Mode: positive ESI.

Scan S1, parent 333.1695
# Mid [5-25%]
85.0288 [C4H5O2+]; 199.1121 [C14H15O+]; 203.0701 [C12H11O3+]; 213.1273 [C15H17O+]; 217.0859 [C13H13O3+]; 217.1225 [C14H17O2+]; 229.1223 [C15H17O2+]; 231.1384 [C15H19O2+]; 257.1165; 259.1325 [C16H19O3+ (loss of C3H6O2)]; 273.1483 [C17H21O3+ (loss of C2H4O2)]; 275.1283 [C16H19O4+ (loss of C3H6O)]
# High [above 25% of base peak]
225.0915; 227.0701; 241.1222 [C16H17O2+ (loss of C3H8O3)]; 255.1374 [C17H19O2+ (loss of C2H6O3)]; 283.1332 [C18H19O3+ (loss of CH6O2)]; 301.1447 [C18H21O4+ (loss of CH4O)]
-> The ion is C19H25O5+. It comes off at 864 s.

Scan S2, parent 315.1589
# Mid [5-25%]
66.9332; 85.0285 [C4H5O2+]; 145.1007 [C11H13+]; 171.1156; 181.1011 [C14H13+]; 185.0954 [C13H13O+]; 195.1153; 217.1227 [C14H17O2+ (loss of C5H6O2)]; 223.1113 [C16H15O+ (loss of C3H8O3)]; 227.0695; 242.1247; 243.1006; 283.1318
# High [above 25% of base peak]
199.1117 [C14H15O+]; 225.0910 [C15H13O2+ (loss of C4H10O2)]; 231.1380 [C15H19O2+ (loss of C4H4O2)]; 241.1218 [C16H17O2+ (loss of C3H6O2)]; 257.1171 [C16H17O3+ (loss of C3H6O)]
-> The ion is C19H23O4+. It comes off at 840 s.

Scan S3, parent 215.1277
# Mid [5-25%]
95.0858 [C7H11+]; 127.1117 [C8H15O+ (loss of C3H4O3)]; 155.1065 [C9H15O2+ (loss of C2H4O2)]; 215.1272 [C11H19O4+ (precursor)]
# High [above 25% of base peak]
109.1013 [C8H13+]; 137.0960 [C9H13O+ (loss of C2H6O3)]
-> C11H19O4+; most likely C11H18O4 as [M+H]+. No structure assigned. It comes off at 851 s.

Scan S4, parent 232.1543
# Low [below 5%]
174.1274
# Mid [5-25%]
95.0858 [C7H11+]; 110.1044; 215.1271
# High [above 25% of base peak]
109.1014 [C8H13+]; 127.1118 [C8H15O+]; 137.0960 [C9H13O+ (loss of C2H9NO3)]; 155.1064 [C9H15O2+ (loss of C2H7NO2)]
-> The ion is C11H22NO4+. It comes off at 851 s.

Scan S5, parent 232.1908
# Low [below 5%]
82.0931; 120.0653 [C4H10NO3+]; 141.8228; 146.1041; 171.1166; 187.1883; 189.0910; 214.1788; 222.9381
# Mid [5-25%]
74.0603 [C3H8NO+]; 88.0760 [C4H10NO+]; 145.1010; 199.1114; 200.1157
# High [above 25% of base peak]
186.1850 [C11H24NO+ (loss of CH2O2)]; 232.1906 [C12H26NO3+ (precursor)]
-> C12H26NO3+; most likely C12H25NO3 as [M+H]+. No structure assigned. Class: Carboxylic acids and derivatives. It comes off at 866 s.
Ranked candidates for C12H25NO3 [M+H]+: 16% CCCCCCCCN(CCO)CC(=O)O (in silico); 84% not listed

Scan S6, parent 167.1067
# Mid [5-25%]
57.0340 [C3H5O+]; 67.0546 [C5H7+]; 83.0495 [C5H7O+ (loss of C5H8O)]; 84.9601; 85.0652 [C5H9O+ (loss of C5H6O)]; 88.9527; 90.9478; 93.0698 [C7H9+ (loss of C3H6O2)]; 104.9483; 105.0697 [C8H9+ (loss of C2H6O2)]; 106.9638; 107.0854 [C8H11+ (loss of C2H4O2)]; 108.9582; 121.1009 [C9H13+ (loss of CH2O2)]; 122.9585; 167.1066 [C10H15O2+ (precursor)]
# High [above 25% of base peak]
95.0494 [C6H7O+ (loss of C4H8O)]; 149.0960 [C10H13O+ (loss of H2O)]
-> The ion is C10H15O2+. It comes off at 841 s.

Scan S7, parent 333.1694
# Mid [5-25%]
85.0288 [C4H5O2+]; 169.1015 [C13H13+]; 199.1121 [C14H15O+]; 203.0703 [C12H11O3+]; 213.1276 [C15H17O+]; 217.1221 [C14H17O2+]; 229.1213; 231.1375 [C15H19O2+]; 242.1242; 275.1277 [C16H19O4+ (loss of C3H6O)]
# High [above 25% of base peak]
225.0910; 227.0703; 241.1227 [C16H17O2+ (loss of C3H8O3)]; 255.1376 [C17H19O2+ (loss of C2H6O3)]; 257.1171 [C16H17O3+ (loss of C3H8O2)]; 273.1488 [C17H21O3+ (loss of C2H4O2)]; 283.1333 [C18H19O3+ (loss of CH6O2)]; 301.1433 [C18H21O4+ (loss of CH4O)]
-> The ion is C19H25O5+. It comes off at 841 s.

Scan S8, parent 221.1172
# Mid [5-25%]
57.0340 [C3H5O+]; 67.0546 [C5H7+]; 83.0859 [C6H11+]; 85.0651 [C5H9O+]; 95.0494 [C6H7O+]; 109.0651 [C7H9O+]; 109.1013 [C8H13+]; 114.0635; 121.0649 [C8H9O+]; 137.0958 [C9H13O+ (loss of C4H4O2)]; 149.0598 [C9H9O2+ (loss of C4H8O)]; 153.0913 [C9H13O2+ (loss of C4H4O)]; 175.1484
# High [above 25% of base peak]
57.0705 [C4H9+]; 111.0804 [C7H11O+]; 113.0599 [C6H9O2+]; 165.0909 [C10H13O2+ (loss of C3H4O)]; 193.1584
-> C13H17O3+; most likely C13H16O3 as [M+H]+. No structure assigned. It comes off at 845 s.

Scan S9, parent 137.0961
# Low [below 5%]
79.0547 [C6H7+ (loss of C3H6O)]; 96.0892
# Mid [5-25%]
57.0704 [C4H9+ (loss of C5H4O)]; 67.9346; 69.0704 [C5H9+ (loss of C4H4O)]; 91.0547 [C7H7+ (loss of C2H6O)]; 93.0701 [C7H9+ (loss of C2H4O)]; 95.0493 [C6H7O+ (loss of C3H6)]; 109.0649 [C7H9O+ (loss of C2H4)]; 119.0856 [C9H11+ (loss of H2O)]; 122.0729
# High [above 25% of base peak]
67.0548 [C5H7+ (loss of C4H6O)]; 81.0703 [C6H9+ (loss of C3H4O)]; 95.0858 [C7H11+ (loss of C2H2O)]; 109.1014 [C8H13+ (loss of CO)]; 137.0961 [C9H13O+ (precursor)]
-> The ion is C9H13O+. Possibly an in-source product of S3. It comes off at 852 s.

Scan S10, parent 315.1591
# Mid [5-25%]
85.0288 [C4H5O2+]; 145.1014 [C11H13+]; 171.1166 [C13H15+]; 185.0960 [C13H13O+]; 195.1171 [C15H15+]; 200.1144; 217.1222 [C14H17O2+ (loss of C5H6O2)]; 223.1123 [C16H15O+ (loss of C3H8O3)]; 227.0707 [C14H11O3+ (loss of C5H12O)]; 242.1261; 258.1216; 273.1487 [C17H21O3+ (loss of C2H2O)]; 283.1322 [C18H19O3+ (loss of CH4O)]
# High [above 25% of base peak]
199.1116 [C14H15O+]; 225.0911 [C15H13O2+ (loss of C4H10O2)]; 231.1383 [C15H19O2+ (loss of C4H4O2)]; 241.1223 [C16H17O2+ (loss of C3H6O2)]; 257.1168 [C16H17O3+ (loss of C3H6O)]
-> The ion is C19H23O4+. It comes off at 865 s.

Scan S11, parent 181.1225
# Mid [5-25%]
57.0705 [C4H9+]; 83.0495 [C5H7O+ (loss of C6H10O)]; 84.9600; 90.9479; 93.0704 [C7H9+ (loss of C4H8O2)]; 95.0495 [C6H7O+ (loss of C5H10O)]; 97.0651 [C6H9O+ (loss of C5H8O)]; 108.9589; 121.1013 [C9H13+ (loss of C2H4O2)]; 123.0805 [C8H11O+ (loss of C3H6O)]; 123.9454; 139.0752 [C8H11O2+ (loss of C3H6)]; 149.9612; 164.1151; 167.9723
# High [above 25% of base peak]
125.0598 [C7H9O2+ (loss of C4H8)]; 163.1116 [C11H15O+ (loss of H2O)]; 181.1222 [C11H17O2+ (precursor)]
-> C11H17O2+; most likely C11H16O2 as [M+H]+. No structure assigned. It comes off at 857 s.

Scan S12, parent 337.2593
# Low [below 5%]
72.0812 [C4H10N+]; 114.1027 [C5H12N3+]; 134.0964 [C9H12N+]; 178.1223 [C11H16NO+]; 238.1732; 302.2225 [C18H28N3O+ (loss of H2O + NH3)]; 319.2493 [C18H31N4O+ (loss of H2O)]
# Mid [5-25%]
220.1443 [C12H18N3O+]
# High [above 25% of base peak]
237.1708 [C12H21N4O+]; 337.2597 [C18H33N4O2+ (precursor)]
-> Best ion formula, uncertain: C18H33N4O2+. It comes off at 859 s.

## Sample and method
Source: Pavona decussata
Acquired on: ThermoTM Q-ExactiveTM mass spectrometer
Preparation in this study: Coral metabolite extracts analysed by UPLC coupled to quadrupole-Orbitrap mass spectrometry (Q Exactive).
Material: coral
Dataset: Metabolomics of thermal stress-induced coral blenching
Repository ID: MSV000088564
